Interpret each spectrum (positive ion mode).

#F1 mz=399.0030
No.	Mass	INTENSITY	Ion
1	107.049	25
2	119.086	23
3	172.133	27
4	188.056	28
5	295.964	20
6	320.045	61
7	324.966	55	C14H7Cl2O5+ loss of C3H6O2
8	338.982	46	C15H9Cl2O5+ loss of C2H4O2
9	339.990	1000	C15H10Cl2O5+•
10	340.993	93
11	351.953	29
12	355.013	240	C16H13Cl2O5+ loss of CO2
13	356.018	23
14	366.977	454	C16H9Cl2O6+ loss of CH4O
15	367.981	46
C17H13Cl2O7+; most likely C17H12Cl2O7 as [M+H]+. No structure assigned. Retention 5.5 min.
Structure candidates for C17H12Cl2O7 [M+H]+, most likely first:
  0.27 Geodin, COC(=O)C1=CC(=O)C=C(OC)C12Oc1c(Cl)c(C)c(Cl)c(O)c1C2=O
  0.04 COC(=O)C1=CC(=O)C=C(C)C12Oc1c(Cl)c(OC)c(Cl)c(O)c1C2=O (in silico)
  0.69 other

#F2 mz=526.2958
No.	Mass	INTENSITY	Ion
1	107.049	196	C7H7O+
2	119.086	27
3	148.076	26
4	157.101	23
5	160.076	30
6	171.117	36
7	183.117	40
8	216.066	24
9	225.164	42	C17H21+
10	227.180	31
11	235.150	50
12	239.180	25
13	253.159	1000	C18H21O+
14	254.119	49	C16H16NO2+
15	254.162	86
16	255.174	37
17	293.226	51	C22H29+
18	402.243	65	C27H32NO2+
19	418.200	35
20	420.254	38
21	480.291	28
22	486.156	27
23	498.302	26
24	508.284	90	C34H38NO3+ loss of H2O
25	509.276	30
26	526.295	176	C34H40NO4+ precursor
Ion formula probably C34H40NO4+. Retention 5.7 min.

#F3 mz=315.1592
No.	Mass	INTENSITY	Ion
1	81.070	179	C6H9+
2	107.086	142	C8H11+
3	111.080	1000	C7H11O+
4	119.086	191	C9H11+
5	131.086	201	C10H11+
6	133.101	247	C10H13+
7	135.081	137	C9H11O+
8	137.096	179	C9H13O+
9	139.075	261	C8H11O2+
10	143.086	149	C11H11+
11	159.081	355	C11H11O+
12	161.096	177	C11H13O+
13	163.075	232	C10H11O2+
14	165.091	168	C10H13O2+
15	171.117	155	C13H15+
16	177.091	300	C11H13O2+
17	192.115	215	C12H16O2+•
18	199.112	229	C14H15O+
19	223.148	151	C17H19+ loss of C2H4O4
20	227.107	229	C15H15O2+ loss of C4H8O2
21	227.143	200	C16H19O+ loss of C3H4O3
22	241.159	367	C17H21O+ loss of C2H2O3
23	251.143	208	C18H19O+ loss of CH2O2 + H2O
24	255.138	193	C17H19O2+ loss of C2H4O2
25	269.154	324	C18H21O2+ loss of CH2O2
26	274.079	282
27	297.149	469	C19H21O3+ loss of H2O
28	315.159	562	C19H23O4+ precursor
Composition C19H23O4+; not identified further. Retention 5.4 min.

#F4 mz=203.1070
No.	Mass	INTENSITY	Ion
1	69.034	8
2	83.013	39	C4H3O2+
3	105.070	27	C8H9+ loss of C5H6O2
4	117.070	14	C9H9+ loss of C4H6O2
5	119.086	34	C9H11+ loss of C4H4O2
6	129.070	27	C10H9+ loss of C3H6O2
7	131.086	28	C10H11+ loss of C3H4O2
8	133.101	14	C10H13+ loss of C3H2O2
9	142.078	81	C11H10+•
10	143.086	8
11	144.081	25
12	144.093	27
13	147.081	24	C10H11O+ loss of C3H4O
14	147.117	61	C11H15+ loss of C2O2
15	157.101	148	C12H13+ loss of CH2O2
16	158.106	11
17	159.081	12	C11H11O+ loss of C2H4O
18	159.117	56	C12H15+ loss of CO2
19	160.088	17
20	161.060	9
21	161.096	16	C11H13O+ loss of C2H2O
22	175.076	13	C11H11O2+ loss of C2H4
23	175.112	89	C12H15O+ loss of CO
24	185.096	277	C13H13O+ loss of H2O
25	186.100	20
26	187.075	28	C12H11O2+ loss of CH4
27	188.083	49	C12H12O2+•
28	203.107	1000	C13H15O2+ precursor
Composition C13H15O2+; not identified further. Possibly formed in the source. Retention 5.8 min.

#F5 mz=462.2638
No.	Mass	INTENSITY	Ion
1	81.070	41	C6H9+
2	95.086	38	C7H11+
3	107.049	450	C7H7O+
4	107.086	36	C8H11+
5	109.101	54	C8H13+
6	119.086	207	C9H11+
7	120.089	56
8	121.101	34
9	123.117	37	C9H15+
10	133.065	55	C9H9O+
11	135.080	36	C9H11O+
12	147.117	40	C11H15+
13	149.060	44	C9H9O2+
14	173.133	40	C13H17+
15	191.070	56	C11H11O3+
16	227.179	55	C17H23+
17	229.195	151	C17H25+
18	235.131	35
19	253.159	239	C18H21O+
20	255.174	208	C18H23O+
21	311.200	56	C21H27O2+
22	417.243	43	C28H33O3+ loss of CH3NO
23	425.266	37
24	427.228	84	C29H31O3+ loss of H2O + NH3
25	443.278	35
26	445.237	279	C29H33O4+ loss of NH3
27	446.240	48
28	462.264	1000	C29H36NO4+ precursor
Composition C29H36NO4+; not identified further. Retention 5.8 min.

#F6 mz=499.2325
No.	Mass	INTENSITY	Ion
1	81.070	35
2	83.049	37
3	95.086	33
4	99.044	74	C5H7O2+
5	107.049	86	C7H7O+
6	109.065	36
7	119.086	33
8	133.101	34
9	139.039	134	C7H7O3+
10	147.117	38
11	157.101	42	C12H13+
12	159.117	74	C12H15+
13	175.112	64	C12H15O+
14	185.096	35
15	189.128	50	C13H17O+
16	191.143	28
17	203.107	220	C13H15O2+
18	207.138	39
19	235.133	1000	C14H19O3+
20	236.136	69
21	247.096	34
22	265.107	106	C14H17O5+
23	283.170	59	C19H23O2+
24	439.244	34
25	457.259	212
26	458.262	88
27	481.223	29
28	499.234	76	C28H35O8+ precursor
Composition C28H35O8+; not identified further. Retention 5.8 min.

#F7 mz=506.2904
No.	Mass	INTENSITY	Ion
1	107.049	1000	C7H7O+
2	107.086	79	C8H11+
3	119.086	146	C9H11+
4	133.101	75	C10H13+
5	147.117	121	C11H15+
6	149.060	101	C9H9O2+
7	161.132	80	C12H17+
8	236.149	694	C10H22NO5+
9	239.179	78	C18H23+
10	241.195	98	C18H25+
11	255.211	172	C19H27+
12	293.190	197	C21H25O+
13	307.206	75	C22H27O+
14	309.221	234	C22H29O+
15	320.212	74
16	331.199	128
17	415.263	100	C29H35O2+ loss of C2H5NO3
18	427.263	104	C30H35O2+ loss of CH5NO3
19	442.274	73	C30H36NO2+ loss of CH2O2 + H2O
20	443.258	394	C30H35O3+ loss of CH5NO2
21	444.260	78
22	470.269	139	C31H36NO3+ loss of 2 H2O
23	471.253	386	C31H35O4+ loss of H2O + NH3
24	472.256	78
25	488.278	903	C31H38NO4+ loss of H2O
26	488.337	97
27	489.281	217
28	506.286	387	C31H40NO5+ precursor
Composition C31H40NO5+; not identified further. Retention 6.4 min.

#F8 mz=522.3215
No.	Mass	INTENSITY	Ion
1	107.049	1000	C7H7O+
2	109.065	50	C7H9O+
3	109.101	53	C8H13+
4	119.086	66	C9H11+
5	123.080	87	C8H11O+
6	133.065	99	C9H9O+
7	147.117	49	C11H15+
8	150.091	58	C9H12NO+
9	151.075	56	C9H11O2+
10	157.101	95	C12H13+
11	168.102	842	C9H14NO2+
12	171.117	52	C13H15+
13	183.117	54	C14H15+
14	201.164	75	C15H21+
15	213.164	68	C16H21+
16	218.081	97	C12H12NO3+
17	227.179	148	C17H23+
18	253.195	115	C19H25+
19	255.174	59	C18H23O+
20	271.206	106	C19H27O+
21	295.206	128	C21H27O+
22	313.216	89	C21H29O2+
23	337.216	54	C23H29O2+
24	355.227	91	C23H31O3+
25	481.293	61
26	504.311	345	C32H42NO4+ loss of H2O
27	505.314	53
28	522.326	123	C32H44NO5+ precursor
Composition C32H44NO5+; not identified further. Retention 6.0 min.

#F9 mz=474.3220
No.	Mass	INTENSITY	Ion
1	69.070	170	C5H9+
2	81.070	158	C6H9+
3	83.086	116	C6H11+
4	93.070	117	C7H9+
5	95.086	222	C7H11+
6	105.070	96	C8H9+
7	107.049	1000	C7H7O+
8	107.086	257	C8H11+
9	109.101	224	C8H13+
10	111.080	78	C7H11O+
11	119.086	166	C9H11+
12	121.101	212
13	123.117	218	C9H15+
14	133.065	135	C9H9O+
15	133.101	141	C10H13+
16	135.117	282	C10H15+
17	147.117	96	C11H15+
18	150.091	71	C9H12NO+
19	159.117	71	C12H15+
20	168.102	666	C9H14NO2+
21	173.133	75	C13H17+
22	175.148	105	C13H19+
23	189.164	76	C14H21+
24	229.195	94	C17H25+
25	316.191	106	C19H26NO3+
26	438.304	159
27	456.313	236
28	457.259	76
Composition C28H44NO5+; not identified further. Retention 5.4 min.

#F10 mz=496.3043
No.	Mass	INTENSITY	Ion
1	69.070	9	C5H9+
2	81.070	8	C6H9+
3	93.070	7	C7H9+
4	95.086	10	C7H11+
5	107.049	61	C7H7O+
6	107.086	11	C8H11+
7	109.101	9	C8H13+
8	119.086	7	C9H11+
9	121.101	11
10	133.065	8	C9H9O+
11	133.101	7	C10H13+
12	135.081	16	C9H11O+
13	139.039	12	C7H7O3+
14	145.101	7	C11H13+
15	147.117	9	C11H15+
16	149.096	9	C10H13O+
17	168.102	16	C9H14NO2+
18	171.117	7	C13H15+
19	173.133	7	C13H17+
20	187.112	6	C13H15O+
21	253.159	9	C18H21O+
22	260.089	8	C12H15NNaO4+
23	287.198	139	C17H28NaO2+
24	288.202	12
25	327.159	6	C20H23O4+
26	455.278	8
27	478.250	11
28	496.305	1000	C28H43NNaO5+ precursor
Composition C28H43NNaO5+; not identified further. This ion alone may not settle the call. Retention 5.3 min.

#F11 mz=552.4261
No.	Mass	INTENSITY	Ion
1	57.070	25
2	60.045	589	C2H6NO+
3	69.070	65	C5H9+
4	81.070	44	C6H9+
5	83.086	44	C6H11+
6	93.070	31
7	95.085	62	C7H11+
8	107.049	141	C7H7O+
9	107.086	34
10	109.101	35
11	119.086	23
12	121.101	36
13	123.117	29
14	133.065	26
15	135.117	28
16	147.117	30
17	163.148	21
18	168.102	53	C9H14NO2+
19	235.134	21
20	264.268	21
21	270.280	27
22	282.279	160	C18H36NO+
23	300.290	194	C18H38NO2+
24	318.300	1000	C18H40NO3+
25	319.304	96
26	511.265	26
Composition C32H58NO6+; not identified further. Retention 5.9 min.

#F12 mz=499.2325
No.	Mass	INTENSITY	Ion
1	83.049	58	C5H7O+
2	107.049	62	C7H7O+
3	119.086	33	C9H11+
4	139.039	299	C7H7O3+
5	147.117	27	C11H15+
6	157.101	26	C12H13+
7	159.117	28	C12H15+
8	175.112	32	C12H15O+
9	189.127	27	C13H17O+
10	191.143	26	C13H19O+
11	203.107	126	C13H15O2+
12	207.066	58	C11H11O4+
13	207.101	50	C12H15O3+
14	207.137	28	C13H19O2+
15	219.102	67	C13H15O3+
16	221.117	28	C13H17O3+
17	233.116	27
18	235.133	406	C14H19O3+
19	236.136	33
20	247.097	34	C14H15O4+
21	247.133	33	C15H19O3+
22	265.107	60	C14H17O5+
23	267.174	30	C19H23O+
24	285.148	38	C18H21O3+
25	453.227	150	C27H33O6+ loss of CH2O2
26	459.274	80
27	481.217	55
28	499.232	1000	C28H35O8+ precursor
Composition C28H35O8+; not identified further. Retention 5.5 min.

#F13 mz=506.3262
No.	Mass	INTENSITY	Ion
1	107.049	1000	C7H7O+
2	107.085	50	C8H11+
3	109.065	41	C7H9O+
4	109.101	43	C8H13+
5	119.086	54	C9H11+
6	123.080	850	C8H11O+
7	133.065	119	C9H9O+
8	149.096	241	C10H13O+
9	150.091	63	C9H12NO+
10	151.075	43	C9H11O2+
11	159.117	47	C12H15+
12	168.102	611	C9H14NO2+
13	169.103	55
14	173.132	42	C13H17+
15	194.081	59	C10H12NO3+
16	201.164	60	C15H21+
17	209.133	52	C16H17+
18	225.163	46	C17H21+
19	239.179	151	C18H23+
20	243.174	52	C17H23O+
21	250.144	42	C14H20NO3+
22	279.211	134	C21H27+
23	281.190	53	C20H25O+
24	297.221	152	C21H29O+
25	321.221	52	C23H29O+
26	339.231	41	C23H31O2+
27	410.269	53	C26H36NO3+ loss of C6H8O
28	488.316	148	C32H42NO3+ loss of H2O
Level 4: C32H44NO4+. Retention 6.2 min.

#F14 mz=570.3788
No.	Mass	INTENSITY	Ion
1	81.070	86	C6H9+
2	85.065	224	C5H9O+
3	95.086	92	C7H11+
4	107.049	1000	C7H7O+
5	107.086	82	C8H11+
6	109.065	49	C7H9O+
7	109.101	120	C8H13+
8	119.086	53	C9H11+
9	121.101	91
10	123.117	70	C9H15+
11	127.075	108	C7H11O2+
12	133.065	178	C9H9O+
13	133.101	49	C10H13+
14	135.117	62	C10H15+
15	147.117	46	C11H15+
16	150.091	94	C9H12NO+
17	159.117	45	C12H15+
18	161.133	79	C12H17+
19	168.102	547	C9H14NO2+
20	175.148	59	C13H19+
21	192.102	49	C11H14NO2+
22	194.081	92	C10H12NO3+
23	278.139	110	C15H20NO4+
24	370.238	62	C23H32NO3+
25	426.300	80	C27H40NO3+
26	508.379	60	C33H50NO3+ loss of CH2O3
27	534.358	117	C34H48NO4+ loss of 2 H2O
28	552.369	176	C34H50NO5+ loss of H2O
Composition C34H52NO6+; not identified further. Retention 6.4 min.

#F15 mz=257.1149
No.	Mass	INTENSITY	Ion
1	55.055	75	C4H7+
2	57.070	96	C4H9+
3	67.054	87	C5H7+
4	69.070	129	C5H9+
5	81.070	204	C6H9+
6	83.086	109	C6H11+
7	93.070	75	C7H9+
8	95.086	288	C7H11+
9	97.101	113	C7H13+
10	107.086	81	C8H11+
11	109.101	157	C8H13+
12	119.086	113	C9H11+
13	121.101	98
14	123.080	72	C8H11O+
15	133.101	101	C10H13+
16	137.132	84	C10H17+
17	159.117	68	C12H15+ loss of C2H3NaO3
18	161.133	257	C12H17+ loss of C2HNaO3
19	179.143	200
20	197.060	91
21	199.112	69	C14H15O+ loss of H3NaO2
22	201.091	127	C13H13O2+ loss of CH5NaO
23	203.179	79
24	211.075	111
25	229.086	213
26	232.060	117
27	239.070	148
28	257.115	1000	C14H18NaO3+ precursor
Composition C14H18NaO3+; not identified further. This ion alone may not settle the call. Retention 5.6 min.

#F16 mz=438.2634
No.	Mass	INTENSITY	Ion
1	69.070	117	C5H9+
2	81.070	155	C6H9+
3	95.086	197	C7H11+
4	105.070	108	C8H9+
5	107.049	862	C7H7O+
6	107.086	149	C8H11+
7	109.101	129	C8H13+
8	119.086	194	C9H11+
9	121.101	108
10	133.065	631	C9H9O+
11	135.117	105	C10H15+
12	145.101	313	C11H13+
13	147.117	461	C11H15+
14	159.117	174	C12H15+
15	161.107	248
16	171.117	100	C13H15+
17	175.148	95	C13H19+
18	187.148	1000	C14H19+
19	188.152	93
20	211.148	368	C16H19+
21	213.164	176	C16H21+
22	218.081	154	C12H12NO3+
23	229.159	211	C16H21O+
24	246.113	231	C14H16NO3+
25	402.243	315	C27H32NO2+ loss of 2 H2O
26	420.254	448	C27H34NO3+ loss of H2O
27	421.267	96
28	438.265	480	C27H36NO4+ precursor
Composition C27H36NO4+; not identified further. Retention 6.3 min.

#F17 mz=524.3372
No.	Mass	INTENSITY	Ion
1	57.034	96	C3H5O+
2	81.070	67	C6H9+
3	95.086	85	C7H11+
4	105.070	79	C8H9+
5	107.049	1000	C7H7O+
6	107.086	86	C8H11+
7	108.052	57
8	109.101	120	C8H13+
9	119.086	111	C9H11+
10	121.101	77
11	123.081	401	C8H11O+
12	131.086	57	C10H11+
13	133.065	132	C9H9O+
14	133.101	83	C10H13+
15	145.101	83	C11H13+
16	147.117	92	C11H15+
17	149.096	138	C10H13O+
18	157.101	62	C12H13+
19	159.117	60	C12H15+
20	168.102	411	C9H14NO2+
21	171.117	71	C13H15+
22	173.133	68	C13H17+
23	175.112	162	C12H15O+
24	219.102	71	C13H15O3+
25	239.179	73	C18H23+
26	279.210	83	C21H27+
27	297.222	71	C21H29O+
28	524.340	66	C32H46NO5+ precursor
Composition C32H46NO5+; not identified further. Retention 6.2 min.

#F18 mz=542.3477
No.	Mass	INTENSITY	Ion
1	81.070	73	C6H9+
2	95.086	113	C7H11+
3	107.049	1000	C7H7O+
4	107.086	135	C8H11+
5	109.065	70	C7H9O+
6	109.101	107	C8H13+
7	119.086	110	C9H11+
8	121.101	88
9	133.065	151	C9H9O+
10	133.101	120	C10H13+
11	135.117	180	C10H15+
12	139.039	108	C7H7O3+
13	145.101	104	C11H13+
14	147.117	115	C11H15+
15	150.091	72	C9H12NO+
16	151.075	85	C9H11O2+
17	157.101	88	C12H13+
18	159.117	81	C12H15+
19	167.107	75	C10H15O2+
20	168.102	440	C9H14NO2+
21	171.117	91	C13H15+
22	173.132	111	C13H17+
23	194.081	79	C10H12NO3+
24	209.117	71	C12H17O3+
25	279.210	70	C21H27+
26	300.159	202	C18H22NO3+
27	318.170	126	C18H24NO4+
28	376.212	86	C21H30NO5+
Ion formula probably C32H48NO6+. Retention 5.4 min.

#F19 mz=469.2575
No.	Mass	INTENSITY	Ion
1	67.054	53	C5H7+
2	69.070	102	C5H9+
3	81.070	100	C6H9+
4	83.085	56	C6H11+
5	93.070	55	C7H9+
6	95.086	115	C7H11+
7	107.049	161	C7H7O+
8	107.086	90	C8H11+
9	109.101	91	C8H13+
10	119.086	93	C9H11+
11	121.101	86
12	123.081	60	C8H11O+
13	123.117	75	C9H15+
14	131.085	53	C10H11+
15	133.101	69	C10H13+
16	135.117	53	C10H15+
17	139.039	53	C7H7O3+
18	145.101	58	C11H13+
19	147.117	67	C11H15+
20	157.101	69	C12H13+
21	159.117	91	C12H15+
22	161.133	82	C12H17+
23	173.132	100	C13H17+
24	175.112	62	C12H15O+
25	189.128	85	C13H17O+
26	203.106	57	C13H15O2+
27	235.133	1000	C14H19O3+
28	236.134	76
Composition C28H37O6+; not identified further. Retention 5.9 min.

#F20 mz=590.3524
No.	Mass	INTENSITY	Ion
1	85.029	13	C4H5O2+
2	107.049	18	C7H7O+
3	107.086	11	C8H11+
4	267.174	20	C19H23O+
5	269.190	40	C19H25O+
6	289.189	12	C15H26N2NaO2+
7	295.206	15	C21H27O+
8	297.221	9	C21H29O+
9	307.163	20	C14H24N2NaO4+
10	324.188	13	C11H26N5O6+
11	335.194	37	C16H28N2NaO4+
12	374.241	18
13	393.279	12
14	402.274	26
15	411.289	37
16	420.247	76
17	421.250	10
18	429.298	19
19	445.279	11	C22H38N4NaO4+
20	448.278	100
21	449.281	14
22	473.312	25
23	491.284	159	C23H40N4NaO6+ loss of C5H9NO
24	492.286	26
25	519.315	188	C25H44N4NaO6+ loss of C3H5NO
26	520.318	31
27	572.339	15
28	590.352	1000	C28H49N5NaO7+ precursor
C28H49N5NaO7+; most likely C28H49N5O7 as [M+Na]+. No structure assigned. Retention 5.4 min.

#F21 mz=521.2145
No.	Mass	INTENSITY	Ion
1	81.070	23
2	95.085	32	C7H11+
3	107.049	105	C7H7O+
4	107.086	26
5	109.101	18
6	119.086	27
7	121.101	22
8	123.117	19
9	133.065	23
10	147.117	19
11	173.096	19
12	177.089	95	C9H14NaO2+
13	189.091	79	C12H13O2+
14	207.099	54	C10H16NaO3+
15	257.115	742	C14H18NaO3+
16	258.119	45
17	287.089	762	C14H16NaO5+
18	288.092	56
19	298.141	52
20	321.146	20
21	351.157	19
22	365.174	18
23	395.183	27
24	427.209	146
25	457.218	34
26	477.228	18
27	489.248	38
28	521.215	1000	C28H34NaO8+ precursor
C28H34NaO8+; most likely C28H34O8 as [M+Na]+. No structure assigned. Retention 5.7 min.

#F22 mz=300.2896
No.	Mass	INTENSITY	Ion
1	55.056	24
2	56.048	27
3	56.051	43
4	57.068	31
5	57.072	54
6	62.062	29
7	67.056	45
8	69.072	58
9	71.087	61
10	79.056	23
11	81.072	75
12	83.087	62
13	85.103	32
14	93.072	33
15	95.087	85
16	97.103	59
17	107.087	33
18	109.103	52
19	121.103	32
20	123.119	23
21	135.119	28
22	244.264	82	C15H34NO+ loss of C3H4O
23	252.269	138	C17H34N+ loss of CH4O2
24	259.060	61
25	264.269	95	C18H34N+ loss of 2 H2O
26	282.279	1000	C18H36NO+ loss of H2O
27	283.283	120
28	300.290	34	C18H38NO2+ precursor
C18H38NO2+; most likely C18H37NO2 as [M+H]+. No structure assigned. Retention 6.1 min.

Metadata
Organism or sample type: Alternaria
Mass spectrometer: Q Exactive
Extract: ethyl acetate
Material: fungal culture extract
Method: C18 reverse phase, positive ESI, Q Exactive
Time: 3 weeks
Dataset: Chemical and Genetic Fungal Diversity
